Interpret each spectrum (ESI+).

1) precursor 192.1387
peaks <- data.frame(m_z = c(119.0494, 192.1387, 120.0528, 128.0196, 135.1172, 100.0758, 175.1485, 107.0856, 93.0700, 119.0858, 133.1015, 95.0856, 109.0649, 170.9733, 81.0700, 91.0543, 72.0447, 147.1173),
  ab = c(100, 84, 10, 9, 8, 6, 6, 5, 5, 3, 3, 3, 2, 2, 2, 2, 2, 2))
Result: Composition C12H18NO+; not identified further. Eluted at 248 s.
Peaks: m/z 93.0700 C7H9+ (C5H9NO lost); m/z 100.0758 C5H10NO+ (C7H8 lost); m/z 107.0856 C8H11+ (C4H7NO lost); m/z 119.0494 C8H7O+ (C4H11N lost); m/z 135.1172 C10H15+ (C2H3NO lost); m/z 192.1387 C12H18NO+ (precursor)

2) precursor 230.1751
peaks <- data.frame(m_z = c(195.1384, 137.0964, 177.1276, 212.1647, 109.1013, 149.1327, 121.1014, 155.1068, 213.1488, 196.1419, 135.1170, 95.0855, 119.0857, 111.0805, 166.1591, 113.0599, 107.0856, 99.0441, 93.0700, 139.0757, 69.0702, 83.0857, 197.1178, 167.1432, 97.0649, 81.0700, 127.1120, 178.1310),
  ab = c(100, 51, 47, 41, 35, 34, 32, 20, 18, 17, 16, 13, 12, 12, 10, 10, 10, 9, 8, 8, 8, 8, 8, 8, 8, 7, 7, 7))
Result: Composition C12H24NO3+; not identified further. Eluted at 213 s.
Peaks: m/z 69.0702 C5H9+; m/z 81.0700 C6H9+; m/z 83.0857 C6H11+; m/z 93.0700 C7H9+; m/z 95.0855 C7H11+; m/z 97.0649 C6H9O+; m/z 99.0441 C5H7O2+; m/z 107.0856 C8H11+; m/z 109.1013 C8H13+; m/z 111.0805 C7H11O+; m/z 113.0599 C6H9O2+; m/z 119.0857 C9H11+; m/z 121.1014 C9H13+; m/z 127.1120 C8H15O+; m/z 135.1170 C10H15+ (C2H9NO3 lost); m/z 137.0964 C9H13O+ (C3H11NO2 lost); m/z 149.1327 C11H17+ (CH7NO3 lost); m/z 155.1068 C9H15O2+ (C3H9NO lost); m/z 166.1591 C11H20N+ (CH2O2 + H2O lost); m/z 167.1432 C11H19O+ (CH5NO2 lost); m/z 177.1276 C12H17O+ (2 H2O + NH3 lost); m/z 195.1384 C12H19O2+ (H2O + NH3 lost); m/z 212.1647 C12H22NO2+ (H2O lost); m/z 213.1488 C12H21O3+ (NH3 lost)

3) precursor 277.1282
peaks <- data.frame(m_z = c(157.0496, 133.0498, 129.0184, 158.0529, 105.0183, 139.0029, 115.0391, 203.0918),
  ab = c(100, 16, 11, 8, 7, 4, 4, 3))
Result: Level 2: Triethyl citrate | C12H20O7 | [M+H]+ | O=C(CC(O)(CC(=O)OCC)C(=O)OCC)OCC. Eluted at 219 s.
Peaks: m/z 105.0183 C3H5O4+; m/z 115.0391 C5H7O3+; m/z 129.0184 C5H5O4+; m/z 133.0498 C5H9O4+; m/z 157.0496 C7H9O4+; m/z 203.0918 C9H15O5+ (C3H6O2 lost)

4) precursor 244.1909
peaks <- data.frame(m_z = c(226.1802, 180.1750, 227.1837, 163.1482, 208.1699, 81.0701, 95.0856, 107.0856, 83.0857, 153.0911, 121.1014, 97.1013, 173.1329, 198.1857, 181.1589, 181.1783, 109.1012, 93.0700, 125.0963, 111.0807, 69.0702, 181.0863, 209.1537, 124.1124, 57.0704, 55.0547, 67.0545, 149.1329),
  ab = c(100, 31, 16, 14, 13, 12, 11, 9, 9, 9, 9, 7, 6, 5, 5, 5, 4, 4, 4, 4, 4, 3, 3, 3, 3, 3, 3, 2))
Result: Ion C13H26NO3+, likely [M+H]+ of C13H25NO3; structure open. Class: Fatty Acyls. Eluted at 227 s.
Peaks: m/z 81.0701 C6H9+; m/z 83.0857 C6H11+; m/z 93.0700 C7H9+; m/z 95.0856 C7H11+; m/z 97.1013 C7H13+; m/z 107.0856 C8H11+; m/z 109.1012 C8H13+; m/z 121.1014 C9H13+; m/z 125.0963 C8H13O+; m/z 163.1482 C12H19+ (CH7NO3 lost); m/z 173.1329 C13H17+ (H9NO3 lost); m/z 180.1750 C12H22N+ (CH2O2 + H2O lost); m/z 181.1589 C12H21O+ (CH5NO2 lost); m/z 198.1857 C12H24NO+ (CH2O2 lost); m/z 208.1699 C13H22NO+ (2 H2O lost); m/z 226.1802 C13H24NO2+ (H2O lost)
Candidates for C13H25NO3 [M+H]+, with the chance of each: 13-amino-13-oxotridecanoic acid, NC(=O)CCCCCCCCCCCC(=O)O (in silico) 0.21; none of these 0.79

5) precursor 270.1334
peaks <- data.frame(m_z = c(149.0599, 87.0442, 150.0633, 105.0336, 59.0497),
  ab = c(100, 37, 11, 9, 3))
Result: Ion C13H20NO5+, likely [M+NH4]+ of C13H16O5; structure open. Class: Benzene and substituted derivatives. Eluted at 242 s.
Peaks: m/z 87.0442 C4H7O2+; m/z 105.0336 C7H5O+; m/z 149.0599 C9H9O2+

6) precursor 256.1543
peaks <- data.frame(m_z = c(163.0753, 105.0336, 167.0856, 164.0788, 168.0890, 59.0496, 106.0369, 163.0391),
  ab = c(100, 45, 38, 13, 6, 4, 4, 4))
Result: Ion C13H22NO4+, likely [M+NH4]+ of C13H18O4; structure open. Class: Benzene and substituted derivatives. Eluted at 228 s.
Peaks: m/z 59.0496 C3H7O+; m/z 105.0336 C7H5O+; m/z 163.0753 C10H11O2+ (C3H11NO2 lost); m/z 167.0856 C13H11+ (H11NO4 lost)
Candidates for C13H18O4 [M+NH4]+, with the chance of each: 1-(2-hydroxypropoxy)propan-2-yl benzoate, CC(O)COCC(C)OC(=O)c1ccccc1 0.14; 1-(1-hydroxypropan-2-yloxy)propan-2-yl benzoate, CC(CO)OCC(C)OC(=O)c1ccccc1 0.09; 2-(2-hydroxypropoxy)propyl benzoate, CC(O)COC(C)COC(=O)c1ccccc1 0.05; 2-(1-hydroxypropan-2-yloxy)propyl benzoate, CC(CO)OC(C)COC(=O)c1ccccc1 0.04; 3-(3-hydroxypropoxy)propyl benzoate, O=C(OCCCOCCCO)c1ccccc1 0.03; none of these 0.65

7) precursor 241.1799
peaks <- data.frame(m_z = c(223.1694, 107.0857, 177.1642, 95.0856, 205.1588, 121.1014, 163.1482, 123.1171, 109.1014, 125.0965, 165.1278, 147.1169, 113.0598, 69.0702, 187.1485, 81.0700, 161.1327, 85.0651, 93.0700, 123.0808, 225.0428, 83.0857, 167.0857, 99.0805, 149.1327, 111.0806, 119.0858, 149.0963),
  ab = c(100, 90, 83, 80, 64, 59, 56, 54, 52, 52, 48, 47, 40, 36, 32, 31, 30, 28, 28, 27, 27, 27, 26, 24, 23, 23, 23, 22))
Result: Ion C14H25O3+, likely [M+H]+ of C14H24O3; structure open. Eluted at 255 s.
Peaks: m/z 69.0702 C5H9+; m/z 81.0700 C6H9+; m/z 83.0857 C6H11+; m/z 85.0651 C5H9O+; m/z 93.0700 C7H9+; m/z 95.0856 C7H11+; m/z 99.0805 C6H11O+; m/z 107.0857 C8H11+; m/z 109.1014 C8H13+; m/z 111.0806 C7H11O+; m/z 113.0598 C6H9O2+; m/z 119.0858 C9H11+; m/z 121.1014 C9H13+; m/z 123.0808 C8H11O+; m/z 123.1171 C9H15+; m/z 125.0965 C8H13O+; m/z 147.1169 C11H15+ (C3H10O3 lost); m/z 149.1327 C11H17+ (C3H8O3 lost); m/z 161.1327 C12H17+ (C2H8O3 lost); m/z 163.1482 C12H19+ (C2H6O3 lost); m/z 165.1278 C11H17O+ (C3H8O2 lost); m/z 177.1642 C13H21+ (CH2O2 + H2O lost); m/z 187.1485 C14H19+ (3 H2O lost); m/z 205.1588 C14H21O+ (2 H2O lost); m/z 223.1694 C14H23O2+ (H2O lost)

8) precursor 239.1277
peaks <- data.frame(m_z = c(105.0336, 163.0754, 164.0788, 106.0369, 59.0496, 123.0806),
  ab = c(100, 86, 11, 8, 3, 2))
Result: Ion C13H19O4+, likely [M+H]+ of C13H18O4; structure open. Class: Benzene and substituted derivatives. Eluted at 224 s.
Peaks: m/z 105.0336 C7H5O+; m/z 163.0754 C10H11O2+ (C3H8O2 lost)

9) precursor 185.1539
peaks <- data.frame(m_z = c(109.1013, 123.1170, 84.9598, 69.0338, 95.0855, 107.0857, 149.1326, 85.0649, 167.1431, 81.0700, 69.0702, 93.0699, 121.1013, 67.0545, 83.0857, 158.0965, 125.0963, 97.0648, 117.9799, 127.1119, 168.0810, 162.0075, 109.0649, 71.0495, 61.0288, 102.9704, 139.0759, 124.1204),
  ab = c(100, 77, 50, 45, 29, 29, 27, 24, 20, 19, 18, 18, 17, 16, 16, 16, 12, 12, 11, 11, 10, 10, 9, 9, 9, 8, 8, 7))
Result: Ion C11H21O2+, likely [M+H]+ of C11H20O2; structure open. Eluted at 230 s.
Peaks: m/z 61.0288 C2H5O2+; m/z 67.0545 C5H7+; m/z 69.0338 C4H5O+; m/z 69.0702 C5H9+; m/z 71.0495 C4H7O+; m/z 81.0700 C6H9+; m/z 83.0857 C6H11+; m/z 85.0649 C5H9O+; m/z 93.0699 C7H9+ (C4H12O2 lost); m/z 95.0855 C7H11+ (C4H10O2 lost); m/z 97.0648 C6H9O+ (C5H12O lost); m/z 107.0857 C8H11+ (C3H10O2 lost); m/z 109.1013 C8H13+ (C3H8O2 lost); m/z 121.1013 C9H13+ (C2H8O2 lost); m/z 123.1170 C9H15+ (C2H6O2 lost); m/z 125.0963 C8H13O+ (C3H8O lost); m/z 127.1119 C8H15O+ (C3H6O lost); m/z 149.1326 C11H17+ (2 H2O lost); m/z 167.1431 C11H19O+ (H2O lost)
Candidates for C11H20O2 [M+H]+, with the chance of each: undecane-2,9-dione, CCC(=O)CCCCCCC(C)=O 0.10; CCC(=O)C1(C)CC(O)CC1(C)C 0.04; none of these 0.86

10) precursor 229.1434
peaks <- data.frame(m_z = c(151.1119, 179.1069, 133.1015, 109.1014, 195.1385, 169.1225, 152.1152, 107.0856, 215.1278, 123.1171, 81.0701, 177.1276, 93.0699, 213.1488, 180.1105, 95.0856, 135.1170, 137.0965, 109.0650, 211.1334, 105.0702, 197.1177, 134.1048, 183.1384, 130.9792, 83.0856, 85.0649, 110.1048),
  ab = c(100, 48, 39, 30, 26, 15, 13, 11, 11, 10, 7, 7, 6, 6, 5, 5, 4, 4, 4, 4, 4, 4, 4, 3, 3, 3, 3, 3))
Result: Ion C12H21O4+, likely [M+H]+ of C12H20O4; structure open. Eluted at 230 s.
Peaks: m/z 81.0701 C6H9+; m/z 93.0699 C7H9+; m/z 95.0856 C7H11+; m/z 107.0856 C8H11+; m/z 109.0650 C7H9O+; m/z 109.1014 C8H13+; m/z 123.1171 C9H15+; m/z 133.1015 C10H13+ (C2H8O4 lost); m/z 135.1170 C10H15+ (C2H6O4 lost); m/z 137.0965 C9H13O+ (C3H8O3 lost); m/z 151.1119 C10H15O+ (C2H6O3 lost); m/z 169.1225 C10H17O2+ (C2H4O2 lost); m/z 179.1069 C11H15O2+ (CH6O2 lost); m/z 211.1334 C12H19O3+ (H2O lost); m/z 215.1278 C11H19O4+ (CH2 lost)

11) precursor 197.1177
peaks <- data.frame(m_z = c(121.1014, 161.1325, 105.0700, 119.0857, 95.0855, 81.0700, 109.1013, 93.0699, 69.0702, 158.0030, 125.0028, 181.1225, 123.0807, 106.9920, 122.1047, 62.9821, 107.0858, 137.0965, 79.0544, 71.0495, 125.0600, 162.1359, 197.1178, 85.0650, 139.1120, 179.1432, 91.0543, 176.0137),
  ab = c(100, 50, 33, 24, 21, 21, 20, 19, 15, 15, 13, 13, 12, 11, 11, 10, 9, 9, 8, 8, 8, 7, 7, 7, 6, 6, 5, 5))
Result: Composition C11H17O3+; not identified further. Eluted at 241 s.
Peaks: m/z 69.0702 C5H9+; m/z 71.0495 C4H7O+; m/z 79.0544 C6H7+; m/z 81.0700 C6H9+; m/z 85.0650 C5H9O+; m/z 91.0543 C7H7+; m/z 93.0699 C7H9+; m/z 95.0855 C7H11+; m/z 105.0700 C8H9+ (C3H8O3 lost); m/z 107.0858 C8H11+ (C3H6O3 lost); m/z 109.1013 C8H13+ (C3H4O3 lost); m/z 119.0857 C9H11+ (C2H6O3 lost); m/z 121.1014 C9H13+ (C2H4O3 lost); m/z 123.0807 C8H11O+ (C3H6O2 lost); m/z 125.0600 C7H9O2+ (C4H8O lost); m/z 137.0965 C9H13O+ (C2H4O2 lost); m/z 139.1120 C9H15O+ (C2H2O2 lost); m/z 197.1178 C11H17O3+ (precursor)

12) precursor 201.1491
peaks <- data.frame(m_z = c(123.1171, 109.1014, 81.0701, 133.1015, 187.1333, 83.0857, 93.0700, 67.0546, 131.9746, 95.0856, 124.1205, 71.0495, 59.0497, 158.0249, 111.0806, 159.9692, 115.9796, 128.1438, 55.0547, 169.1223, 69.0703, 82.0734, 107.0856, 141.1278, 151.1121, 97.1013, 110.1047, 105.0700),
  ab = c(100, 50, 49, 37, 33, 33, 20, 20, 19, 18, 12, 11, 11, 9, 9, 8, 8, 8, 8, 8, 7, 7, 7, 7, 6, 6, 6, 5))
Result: Ion C11H21O3+, likely [M+H]+ of C11H20O3; structure open. Eluted at 254 s.
Peaks: m/z 55.0547 C4H7+; m/z 59.0497 C3H7O+; m/z 67.0546 C5H7+; m/z 69.0703 C5H9+; m/z 71.0495 C4H7O+; m/z 81.0701 C6H9+; m/z 83.0857 C6H11+; m/z 93.0700 C7H9+; m/z 95.0856 C7H11+; m/z 97.1013 C7H13+; m/z 105.0700 C8H9+ (C3H12O3 lost); m/z 107.0856 C8H11+ (C3H10O3 lost); m/z 109.1014 C8H13+ (C3H8O3 lost); m/z 111.0806 C7H11O+ (C4H10O2 lost); m/z 123.1171 C9H15+ (C2H6O3 lost); m/z 133.1015 C10H13+ (CH8O3 lost); m/z 141.1278 C9H17O+ (C2H4O2 lost); m/z 151.1121 C10H15O+ (CH6O2 lost); m/z 169.1223 C10H17O2+ (CH4O lost); m/z 187.1333 C10H19O3+ (CH2 lost)

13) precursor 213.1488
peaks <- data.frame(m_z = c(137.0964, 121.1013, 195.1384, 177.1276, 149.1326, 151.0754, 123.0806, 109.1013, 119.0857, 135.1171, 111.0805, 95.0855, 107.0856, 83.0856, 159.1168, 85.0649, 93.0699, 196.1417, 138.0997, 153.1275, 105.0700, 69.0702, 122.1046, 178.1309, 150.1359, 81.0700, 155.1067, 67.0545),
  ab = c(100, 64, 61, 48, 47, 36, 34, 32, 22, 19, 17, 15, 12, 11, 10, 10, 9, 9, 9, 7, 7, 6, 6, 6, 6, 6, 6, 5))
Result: Ion C12H21O3+, likely [M+H]+ of C12H20O3; structure open. Eluted at 218 s.
Peaks: m/z 67.0545 C5H7+; m/z 69.0702 C5H9+; m/z 81.0700 C6H9+; m/z 83.0856 C6H11+; m/z 85.0649 C5H9O+; m/z 93.0699 C7H9+; m/z 95.0855 C7H11+; m/z 105.0700 C8H9+; m/z 107.0856 C8H11+; m/z 109.1013 C8H13+; m/z 111.0805 C7H11O+; m/z 119.0857 C9H11+ (C3H10O3 lost); m/z 121.1013 C9H13+ (C3H8O3 lost); m/z 123.0806 C8H11O+ (C4H10O2 lost); m/z 135.1171 C10H15+ (C2H6O3 lost); m/z 137.0964 C9H13O+ (C3H8O2 lost); m/z 149.1326 C11H17+ (CH2O2 + H2O lost); m/z 151.0754 C9H11O2+ (C3H10O lost); m/z 153.1275 C10H17O+ (C2H4O2 lost); m/z 155.1067 C9H15O2+ (C3H6O lost); m/z 159.1168 C12H15+ (3 H2O lost); m/z 177.1276 C12H17O+ (2 H2O lost); m/z 195.1384 C12H19O2+ (H2O lost)

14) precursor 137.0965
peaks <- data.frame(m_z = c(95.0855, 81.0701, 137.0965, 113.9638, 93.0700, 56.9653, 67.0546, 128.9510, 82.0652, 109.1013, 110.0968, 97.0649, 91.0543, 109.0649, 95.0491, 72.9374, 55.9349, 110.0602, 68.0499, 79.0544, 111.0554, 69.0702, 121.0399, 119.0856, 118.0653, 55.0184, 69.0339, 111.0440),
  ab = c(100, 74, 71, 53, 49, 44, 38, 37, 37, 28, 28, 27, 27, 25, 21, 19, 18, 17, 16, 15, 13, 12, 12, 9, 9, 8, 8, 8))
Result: Composition C9H13O+; not identified further. Eluted at 212 s.
Peaks: m/z 55.0184 C3H3O+ (C6H10 lost); m/z 67.0546 C5H7+ (C4H6O lost); m/z 69.0339 C4H5O+ (C5H8 lost); m/z 69.0702 C5H9+ (C4H4O lost); m/z 79.0544 C6H7+ (C3H6O lost); m/z 81.0701 C6H9+ (C3H4O lost); m/z 91.0543 C7H7+ (C2H6O lost); m/z 93.0700 C7H9+ (C2H4O lost); m/z 95.0491 C6H7O+ (C3H6 lost); m/z 95.0855 C7H11+ (C2H2O lost); m/z 97.0649 C6H9O+ (C3H4 lost); m/z 109.0649 C7H9O+ (C2H4 lost); m/z 109.1013 C8H13+ (CO lost); m/z 119.0856 C9H11+ (H2O lost); m/z 137.0965 C9H13O+ (precursor)

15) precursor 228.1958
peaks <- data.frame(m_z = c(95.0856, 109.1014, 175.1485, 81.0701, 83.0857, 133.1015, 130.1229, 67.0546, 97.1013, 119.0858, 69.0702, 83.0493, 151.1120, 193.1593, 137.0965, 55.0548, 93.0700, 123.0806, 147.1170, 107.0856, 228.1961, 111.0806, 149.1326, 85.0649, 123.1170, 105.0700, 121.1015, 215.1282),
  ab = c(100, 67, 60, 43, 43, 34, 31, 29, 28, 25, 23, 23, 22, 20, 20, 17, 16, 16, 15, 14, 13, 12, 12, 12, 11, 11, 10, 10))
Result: Composition C13H26NO2+; not identified further. Eluted at 242 s.
Peaks: m/z 55.0548 C4H7+; m/z 67.0546 C5H7+; m/z 69.0702 C5H9+; m/z 81.0701 C6H9+; m/z 83.0493 C5H7O+; m/z 83.0857 C6H11+; m/z 85.0649 C5H9O+; m/z 93.0700 C7H9+; m/z 95.0856 C7H11+; m/z 97.1013 C7H13+; m/z 105.0700 C8H9+; m/z 107.0856 C8H11+; m/z 109.1014 C8H13+; m/z 111.0806 C7H11O+; m/z 119.0858 C9H11+; m/z 121.1015 C9H13+; m/z 123.0806 C8H11O+; m/z 123.1170 C9H15+; m/z 130.1229 C7H16NO+ (C6H10O lost); m/z 133.1015 C10H13+ (C3H13NO2 lost); m/z 147.1170 C11H15+ (C2H11NO2 lost); m/z 149.1326 C11H17+ (C2H9NO2 lost); m/z 151.1120 C10H15O+ (C3H11NO lost); m/z 175.1485 C13H19+ (2 H2O + NH3 lost); m/z 193.1593 C13H21O+ (H2O + NH3 lost); m/z 228.1961 C13H26NO2+ (precursor)

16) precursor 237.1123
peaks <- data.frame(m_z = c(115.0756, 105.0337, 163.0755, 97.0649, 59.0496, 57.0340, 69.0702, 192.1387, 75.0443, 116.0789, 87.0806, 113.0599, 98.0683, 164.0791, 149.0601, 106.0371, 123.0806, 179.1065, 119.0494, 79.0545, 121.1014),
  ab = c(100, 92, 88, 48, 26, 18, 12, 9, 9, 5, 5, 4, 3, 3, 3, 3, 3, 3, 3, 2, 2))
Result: Ion C13H17O4+, likely [M+H]+ of C13H16O4; structure open. Class: Benzene and substituted derivatives. Eluted at 244 s.
Peaks: m/z 57.0340 C3H5O+; m/z 59.0496 C3H7O+; m/z 69.0702 C5H9+; m/z 75.0443 C3H7O2+; m/z 87.0806 C5H11O+; m/z 97.0649 C6H9O+; m/z 105.0337 C7H5O+; m/z 115.0756 C6H11O2+; m/z 163.0755 C10H11O2+ (C3H6O2 lost)

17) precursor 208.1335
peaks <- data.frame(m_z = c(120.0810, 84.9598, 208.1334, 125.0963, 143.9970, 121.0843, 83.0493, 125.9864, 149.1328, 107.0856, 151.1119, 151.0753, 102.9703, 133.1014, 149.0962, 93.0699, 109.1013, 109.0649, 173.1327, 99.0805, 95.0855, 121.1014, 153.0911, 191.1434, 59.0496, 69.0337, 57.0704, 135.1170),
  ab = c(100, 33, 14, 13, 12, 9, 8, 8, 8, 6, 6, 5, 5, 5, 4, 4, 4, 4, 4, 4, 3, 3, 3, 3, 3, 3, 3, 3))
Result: Composition C12H18NO2+; not identified further. Eluted at 225 s.
Peaks: m/z 83.0493 C5H7O+; m/z 93.0699 C7H9+; m/z 107.0856 C8H11+; m/z 109.1013 C8H13+ (C4H5NO2 lost); m/z 120.0810 C8H10N+ (C4H8O2 lost); m/z 125.0963 C8H13O+ (C4H5NO lost); m/z 133.1014 C10H13+ (C2H5NO2 lost); m/z 149.0962 C10H13O+ (C2H5NO lost); m/z 149.1328 C11H17+ (CHNO2 lost); m/z 151.0753 C9H11O2+ (C3H7N lost); m/z 151.1119 C10H15O+ (C2H3NO lost); m/z 208.1334 C12H18NO2+ (precursor)

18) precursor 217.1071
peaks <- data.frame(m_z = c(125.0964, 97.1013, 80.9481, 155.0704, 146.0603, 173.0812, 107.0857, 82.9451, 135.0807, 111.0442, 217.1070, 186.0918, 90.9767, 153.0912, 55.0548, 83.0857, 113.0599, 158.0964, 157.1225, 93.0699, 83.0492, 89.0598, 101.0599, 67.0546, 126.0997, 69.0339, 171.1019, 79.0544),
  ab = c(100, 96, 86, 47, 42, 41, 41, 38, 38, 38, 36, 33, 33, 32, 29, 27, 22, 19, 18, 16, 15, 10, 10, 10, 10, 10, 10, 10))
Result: Composition C10H17O5+; not identified further. Eluted at 243 s.
Peaks: m/z 55.0548 C4H7+; m/z 67.0546 C5H7+; m/z 69.0339 C4H5O+; m/z 79.0544 C6H7+; m/z 83.0492 C5H7O+; m/z 83.0857 C6H11+; m/z 89.0598 C4H9O2+; m/z 93.0699 C7H9+; m/z 97.1013 C7H13+; m/z 101.0599 C5H9O2+; m/z 107.0857 C8H11+; m/z 111.0442 C6H7O2+; m/z 113.0599 C6H9O2+; m/z 125.0964 C8H13O+ (C2H4O4 lost); m/z 135.0807 C9H11O+ (CH6O4 lost); m/z 153.0912 C9H13O2+ (CH2O2 + H2O lost); m/z 155.0704 C8H11O3+ (C2H6O2 lost); m/z 171.1019 C9H15O3+ (CH2O2 lost); m/z 173.0812 C8H13O4+ (C2H4O lost); m/z 217.1070 C10H17O5+ (precursor)

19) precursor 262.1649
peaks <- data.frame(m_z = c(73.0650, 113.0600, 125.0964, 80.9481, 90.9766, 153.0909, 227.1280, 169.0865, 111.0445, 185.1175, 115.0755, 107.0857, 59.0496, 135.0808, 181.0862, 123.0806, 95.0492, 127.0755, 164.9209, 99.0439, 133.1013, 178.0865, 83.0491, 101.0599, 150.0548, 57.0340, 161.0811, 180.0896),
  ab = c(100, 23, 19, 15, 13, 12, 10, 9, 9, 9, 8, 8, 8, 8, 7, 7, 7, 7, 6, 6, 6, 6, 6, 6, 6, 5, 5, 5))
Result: Ion C12H24NO5+, likely [M+NH4]+ of C12H20O5; structure open. Eluted at 217 s.
Peaks: m/z 57.0340 C3H5O+; m/z 59.0496 C3H7O+; m/z 73.0650 C4H9O+; m/z 83.0491 C5H7O+; m/z 95.0492 C6H7O+; m/z 99.0439 C5H7O2+; m/z 101.0599 C5H9O2+; m/z 107.0857 C8H11+; m/z 111.0445 C6H7O2+; m/z 113.0600 C6H9O2+; m/z 115.0755 C6H11O2+; m/z 123.0806 C8H11O+; m/z 125.0964 C8H13O+; m/z 127.0755 C7H11O2+; m/z 133.1013 C10H13+; m/z 135.0808 C9H11O+; m/z 153.0909 C9H13O2+; m/z 161.0811 C7H13O4+; m/z 169.0865 C9H13O3+ (C3H11NO2 lost); m/z 178.0865 C10H12NO2+ (C2H12O3 lost); m/z 181.0862 C10H13O3+ (C2H11NO2 lost); m/z 185.1175 C10H17O3+ (C2H7NO2 lost); m/z 227.1280 C12H19O4+ (H2O + NH3 lost)

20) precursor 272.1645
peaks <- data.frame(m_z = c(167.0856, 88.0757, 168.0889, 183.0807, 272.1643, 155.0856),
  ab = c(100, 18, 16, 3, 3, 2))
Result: Putatively Diphenhydramine-N-oxide (C17H21NO2, [M+H]+): C[N+](C)([O-])CCOC(c1ccccc1)c1ccccc1. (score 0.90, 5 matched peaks). Eluted at 212 s.
Peaks: m/z 88.0757 C4H10NO+ from *CC[N+](C)(C)[O-]; m/z 155.0856 C12H11+; m/z 167.0856 C13H11+ from *C(c1ccccc1)c1ccccc1; m/z 272.1643 C17H22NO2+ (precursor)

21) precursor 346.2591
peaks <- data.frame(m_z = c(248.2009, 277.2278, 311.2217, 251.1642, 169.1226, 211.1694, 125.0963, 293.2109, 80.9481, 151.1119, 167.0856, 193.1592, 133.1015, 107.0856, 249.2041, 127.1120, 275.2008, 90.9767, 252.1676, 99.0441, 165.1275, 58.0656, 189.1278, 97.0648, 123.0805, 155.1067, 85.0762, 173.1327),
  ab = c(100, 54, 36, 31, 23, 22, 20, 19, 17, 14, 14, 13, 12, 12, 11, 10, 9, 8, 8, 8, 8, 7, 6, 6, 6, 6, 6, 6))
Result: Composition C18H36NO5+; not identified further. Eluted at 214 s.
Peaks: m/z 97.0648 C6H9O+; m/z 99.0441 C5H7O2+; m/z 107.0856 C8H11+; m/z 123.0805 C8H11O+; m/z 125.0963 C8H13O+; m/z 127.1120 C8H15O+; m/z 133.1015 C10H13+; m/z 151.1119 C10H15O+; m/z 155.1067 C9H15O2+; m/z 165.1275 C11H17O+; m/z 167.0856 C13H11+; m/z 169.1226 C10H17O2+; m/z 173.1327 C13H17+; m/z 189.1278 C13H17O+; m/z 211.1694 C13H23O2+; m/z 248.2009 C16H26NO+ (C2H10O4 lost); m/z 251.1642 C15H23O3+ (C3H13NO2 lost); m/z 275.2008 C18H27O2+ (H9NO3 lost); m/z 293.2109 C18H29O3+ (2 H2O + NH3 lost); m/z 311.2217 C18H31O4+ (H2O + NH3 lost)

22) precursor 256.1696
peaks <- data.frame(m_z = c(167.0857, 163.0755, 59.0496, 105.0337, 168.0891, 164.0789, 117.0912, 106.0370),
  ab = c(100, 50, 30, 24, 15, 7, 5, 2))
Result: Composition C17H22NO+; not identified further. Eluted at 238 s.
Peaks: m/z 59.0496 C3H7O+; m/z 105.0337 C7H5O+; m/z 167.0857 C13H11+ (C4H11NO lost)

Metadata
Sample: blank or medium control
